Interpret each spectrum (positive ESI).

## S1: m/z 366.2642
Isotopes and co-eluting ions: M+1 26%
88.0756=4
88.1122=100 [C5H14N+]
108.0373=1
117.0978=1
201.1814=1
219.1648=2
244.8734=1
What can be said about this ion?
Best ion formula, uncertain: C21H36NO4+. Retention 8.9 min. Collision energy 30.

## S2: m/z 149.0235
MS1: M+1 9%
93.0336=3 [C6H5O+ (loss of C2O2)]
96.1025=1
111.0444=1
121.0284=25 [C7H5O2+ (loss of CO)]
121.0395=6
140.1599=1
149.0235=100 [C8H5O3+ (precursor)]
Which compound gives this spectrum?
The ion is C8H5O3+. Retention 9.0 min. Collision energy 30.

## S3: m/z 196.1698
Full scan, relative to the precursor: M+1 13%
81.0698=1 [C6H9+ (loss of C6H13NO)]
84.0445=1 [C4H6NO+ (loss of C8H16)]
95.0854=1 [C7H11+ (loss of C5H11NO)]
196.1697=100 [C12H22NO+ (precursor)]
Which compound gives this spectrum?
The ion is C12H22NO+. Retention 9.0 min. Collision energy 30.

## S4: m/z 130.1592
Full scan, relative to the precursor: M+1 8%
74.0965=8 [C4H12N+ (loss of C4H8)]
79.0821=1
84.0443=1
86.0965=1
88.1122=49 [C5H14N+ (loss of C3H6)]
93.0018=1
126.1342=1
130.1591=100 [C8H20N+ (precursor)]
What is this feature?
The ion is C8H20N+. Class: Organonitrogen compounds. Retention 9.0 min. Collision energy 30.

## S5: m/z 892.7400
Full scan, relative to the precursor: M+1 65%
79.0543=21 [C6H7+]
81.0700=37 [C6H9+]
83.0856=7 [C6H11+]
91.0543=10 [C7H7+]
93.0700=26 [C7H9+]
95.0856=33 [C7H11+]
105.0700=8 [C8H9+]
107.0856=18 [C8H11+]
109.1013=16 [C8H13+]
119.0857=9 [C9H11+]
121.1013=22 [C9H13+]
123.1169=8 [C9H15+]
131.0857=6 [C10H11+]
133.1012=12 [C10H13+]
135.1169=15 [C10H15+]
145.1011=6 [C11H13+]
147.1167=8 [C11H15+]
149.1326=10 [C11H17+]
161.1325=8 [C12H17+]
261.2215=16 [C18H29O+]
595.4725=43 [C39H63O4+]
597.4877=100 [C39H65O4+]
Which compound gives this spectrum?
triacylglycerol; TG 54:8; C57H94O6; [M+NH4]+. Retention 9.0 min. Collision energy 30.

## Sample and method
Organism or sample type: Arabidopsis thaliana
Mass spectrometer: Thermo Q Exactive HF hybrid Orbitrap
Sample: method: lipidomics, CSH C18, positive mode; material: plant tissue
Study: Arabidopsis Nit1 knockout metabolomics
